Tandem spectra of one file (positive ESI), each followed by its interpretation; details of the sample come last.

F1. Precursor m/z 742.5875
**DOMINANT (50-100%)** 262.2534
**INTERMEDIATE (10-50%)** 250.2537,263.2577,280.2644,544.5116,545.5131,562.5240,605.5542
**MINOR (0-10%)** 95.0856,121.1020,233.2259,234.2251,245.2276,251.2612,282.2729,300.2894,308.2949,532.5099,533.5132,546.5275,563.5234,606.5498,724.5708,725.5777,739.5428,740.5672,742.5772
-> Likely formula C42H79NO9 ([M+H]+, ion C42H80NO9+). Class: Sphingolipids. Estimated probability 0.99. RT 624 s.
Assigned peaks: m/z 742.5772 C42H80NO9+ (precursor); m/z 724.5708 C42H78NO8+ (H2O lost); m/z 605.5542 C39H73O4+ (C3H7NO5 lost); m/z 563.5234 C40H67O+ (C2H13NO8 lost); m/z 562.5240 C36H68NO3+ (C6H12O6 lost); m/z 546.5275 C36H68NO2+ (C6H12O7 lost); m/z 544.5116 C36H66NO2+ (C6H14O7 lost); m/z 532.5099 C35H66NO2+; m/z 300.2894 C18H38NO2+; m/z 280.2644 C18H34NO+; m/z 262.2534 C18H32N+; m/z 250.2537 C17H32N+

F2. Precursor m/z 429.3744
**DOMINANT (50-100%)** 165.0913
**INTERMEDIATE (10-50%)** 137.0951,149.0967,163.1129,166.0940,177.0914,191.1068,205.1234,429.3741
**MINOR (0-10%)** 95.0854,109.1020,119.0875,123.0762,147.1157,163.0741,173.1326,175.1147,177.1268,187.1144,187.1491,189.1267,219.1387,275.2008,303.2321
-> The ion is C29H49O2+. Class: Prenol lipids. Estimated probability 0.98. RT 629 s.
Assigned peaks: m/z 429.3741 C29H49O2+ (precursor); m/z 219.1387 C14H19O2+; m/z 205.1234 C13H17O2+; m/z 191.1068 C12H15O2+; m/z 177.1268 C12H17O+; m/z 177.0914 C11H13O2+; m/z 173.1326 C13H17+; m/z 165.0913 C10H13O2+; m/z 163.1129 C11H15O+; m/z 149.0967 C10H13O+; m/z 137.0951 C9H13O+; m/z 109.1020 C8H13+
Structure candidates for C29H48O2 [M+H]+, most likely first: Cc1c(C)c2c(c(C)c1O)CCC(C)(C=CCC(C)CCCC(C)CCCC(C)C)O2, p=0.26; something else, p=0.74

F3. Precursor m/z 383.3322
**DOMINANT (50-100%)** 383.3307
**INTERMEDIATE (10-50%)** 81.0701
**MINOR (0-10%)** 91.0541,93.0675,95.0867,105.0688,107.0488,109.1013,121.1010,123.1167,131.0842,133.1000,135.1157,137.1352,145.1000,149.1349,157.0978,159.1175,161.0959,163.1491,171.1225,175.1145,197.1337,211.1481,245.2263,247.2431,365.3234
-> The ion is C27H43O+. Estimated probability 1.00. RT 639 s.
Assigned peaks: m/z 383.3307 C27H43O+ (precursor); m/z 365.3234 C27H41+ (H2O lost); m/z 247.2431 C18H31+ (C9H12O lost); m/z 245.2263 C18H29+ (C9H14O lost); m/z 211.1481 C16H19+ (C11H24O lost); m/z 197.1337 C15H17+ (C12H26O lost); m/z 163.1491 C12H19+; m/z 161.0959 C11H13O+; m/z 159.1175 C12H15+; m/z 145.1000 C11H13+; m/z 135.1157 C10H15+; m/z 133.1000 C10H13+; m/z 131.0842 C10H11+; m/z 123.1167 C9H15+; m/z 121.1010 C9H13+; m/z 109.1013 C8H13+; m/z 107.0488 C7H7O+; m/z 105.0688 C8H9+; m/z 95.0867 C7H11+; m/z 91.0541 C7H7+; m/z 81.0701 C6H9+
Structure candidates, most likely first: Cholest-4,6-Dien-3-One, CC(C)CCCC(C)C1CCC2C3C=CC4=CC(=O)CCC4(C)C3CCC12C as [M+H]+, p=0.26; 3,5-cholestadien-7-one, CC(C)CCCC(C)C1CCC2C3C(=O)C=C4C=CCCC4(C)C3CCC12C as [M+H]+, p=0.16; alfacalcidol, C=C1C(=CC=C2CCCC3(C)C2CCC3C(C)CCCC(C)C)CC(O)CC1O as [M+H-H2O]+, p=0.06; C=C1C=CC(O)CC1=CC=C1CCCC2(C)C1CCC2C(C)CCCC(C)C as [M+H]+ (in silico), p=0.05; something else, p=0.47

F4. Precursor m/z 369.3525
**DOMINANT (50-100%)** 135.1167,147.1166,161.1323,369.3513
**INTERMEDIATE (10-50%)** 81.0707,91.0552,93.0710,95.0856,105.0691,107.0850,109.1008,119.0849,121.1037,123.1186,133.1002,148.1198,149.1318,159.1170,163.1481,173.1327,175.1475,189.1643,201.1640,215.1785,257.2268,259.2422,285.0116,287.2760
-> The ion is C27H45+. Class: Steroids and steroid derivatives. Estimated probability 1.00. RT 654 s.
Assigned peaks: m/z 369.3513 C27H45+ (precursor); m/z 287.2760 C21H35+ (C6H10 lost); m/z 259.2422 C19H31+ (C8H14 lost); m/z 257.2268 C19H29+ (C8H16 lost); m/z 215.1785 C16H23+ (C11H22 lost); m/z 201.1640 C15H21+ (C12H24 lost); m/z 189.1643 C14H21+ (C13H24 lost); m/z 175.1475 C13H19+ (C14H26 lost); m/z 173.1327 C13H17+ (C14H28 lost); m/z 163.1481 C12H19+; m/z 161.1323 C12H17+; m/z 159.1170 C12H15+; m/z 149.1318 C11H17+; m/z 147.1166 C11H15+; m/z 135.1167 C10H15+; m/z 133.1002 C10H13+; m/z 123.1186 C9H15+; m/z 119.0849 C9H11+; m/z 109.1008 C8H13+; m/z 107.0850 C8H11+; m/z 105.0691 C8H9+; m/z 95.0856 C7H11+; m/z 93.0710 C7H9+; m/z 91.0552 C7H7+; m/z 81.0707 C6H9+

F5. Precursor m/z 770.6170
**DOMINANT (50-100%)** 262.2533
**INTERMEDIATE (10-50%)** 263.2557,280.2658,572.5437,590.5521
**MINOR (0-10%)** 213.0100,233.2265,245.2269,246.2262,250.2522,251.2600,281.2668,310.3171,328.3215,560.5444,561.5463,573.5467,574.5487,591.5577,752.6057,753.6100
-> [M+H]+ of HexCer 38:2;O3, C44H83NO9. Estimated probability 0.99. RT 659 s.
Assigned peaks: m/z 752.6057 C44H82NO8+ (H2O lost); m/z 590.5521 C38H72NO3+ (C6H12O6 lost); m/z 572.5437 C38H70NO2+ (C6H14O7 lost); m/z 560.5444 C37H70NO2+; m/z 328.3215 C20H42NO2+; m/z 280.2658 C18H34NO+; m/z 262.2533 C18H32N+; m/z 250.2522 C17H32N+; m/z 233.2265 C17H29+

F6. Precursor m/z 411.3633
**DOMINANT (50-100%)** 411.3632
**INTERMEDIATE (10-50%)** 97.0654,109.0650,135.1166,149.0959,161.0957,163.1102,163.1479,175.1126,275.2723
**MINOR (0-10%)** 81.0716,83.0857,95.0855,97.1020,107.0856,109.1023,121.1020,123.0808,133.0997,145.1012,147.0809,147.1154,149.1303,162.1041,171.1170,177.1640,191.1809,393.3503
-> The ion is C29H47O+. Class: Steroids and steroid derivatives. Estimated probability 1.00. RT 662 s.
Assigned peaks: m/z 411.3632 C29H47O+ (precursor); m/z 393.3503 C29H45+ (H2O lost); m/z 275.2723 C20H35+ (C9H12O lost); m/z 191.1809 C14H23+; m/z 177.1640 C13H21+; m/z 175.1126 C12H15O+; m/z 171.1170 C13H15+; m/z 163.1479 C12H19+; m/z 163.1102 C11H15O+; m/z 161.0957 C11H13O+; m/z 149.0959 C10H13O+; m/z 147.1154 C11H15+; m/z 147.0809 C10H11O+; m/z 145.1012 C11H13+; m/z 135.1166 C10H15+; m/z 133.0997 C10H13+; m/z 123.0808 C8H11O+; m/z 121.1020 C9H13+; m/z 109.1023 C8H13+; m/z 109.0650 C7H9O+; m/z 107.0856 C8H11+; m/z 97.1020 C7H13+; m/z 97.0654 C6H9O+; m/z 95.0855 C7H11+; m/z 83.0857 C6H11+; m/z 81.0716 C6H9+

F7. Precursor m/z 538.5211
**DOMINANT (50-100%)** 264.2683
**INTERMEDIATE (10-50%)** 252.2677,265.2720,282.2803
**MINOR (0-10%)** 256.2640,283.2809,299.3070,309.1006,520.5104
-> Cer 18:1;O2/16:0, C34H67NO3, [M+H]+; ceramide by its class-specific fragments. RT 678 s.
Assigned peaks: m/z 520.5104 C34H66NO2+ (H2O lost); m/z 282.2803 C18H36NO+; m/z 264.2683 C18H34N+; m/z 252.2677 C17H34N+

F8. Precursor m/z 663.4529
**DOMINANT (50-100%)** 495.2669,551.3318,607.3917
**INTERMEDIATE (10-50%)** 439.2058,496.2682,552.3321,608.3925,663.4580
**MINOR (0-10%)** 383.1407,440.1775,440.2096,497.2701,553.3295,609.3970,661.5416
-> Tris(2,4-di-tert-butylphenyl)phosphate, C42H63O4P, [M+H]+, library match (level 2). SMILES c1cc(OP(=O)(Oc2ccc(C(C)(C)C)cc2C(C)(C)C)Oc2ccc(C(C)(C)C)cc2C(C)(C)C)c(C(C)(C)C)cc1C(C)(C)C. Belongs to Organic acids and derivatives / Organic phosphoric acids and derivatives. RT 701 s.
Assigned peaks: m/z 663.4580 C42H64O4P+ (precursor); m/z 607.3917 C38H56O4P+ (C4H8 lost); m/z 551.3318 C34H48O4P+ (C8H16 lost); m/z 495.2669 C30H40O4P+ (C12H24 lost); m/z 439.2058 C26H32O4P+; m/z 383.1407 C22H24O4P+

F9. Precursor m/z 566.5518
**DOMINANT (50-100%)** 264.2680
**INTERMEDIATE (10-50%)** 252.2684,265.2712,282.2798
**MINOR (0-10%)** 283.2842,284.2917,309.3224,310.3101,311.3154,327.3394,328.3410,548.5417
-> Fragments are those of a ceramide. Mass fits Cer 18:1;O2/18:0, C36H71NO3, as [M+H]+. Double-bond positions are not determined. RT 721 s.
Assigned peaks: m/z 310.3101 C20H40NO+; m/z 282.2798 C18H36NO+; m/z 264.2680 C18H34N+; m/z 252.2684 C17H34N+

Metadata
Species: Homo sapiens
Instrument: maXis
Study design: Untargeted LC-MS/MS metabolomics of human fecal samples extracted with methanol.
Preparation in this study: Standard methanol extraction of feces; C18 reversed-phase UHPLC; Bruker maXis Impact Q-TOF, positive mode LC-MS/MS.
Material: feces
Extract: methanol
Method: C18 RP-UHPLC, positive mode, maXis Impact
Study: DDW fecal samples
Tags: human, fecal
Accession: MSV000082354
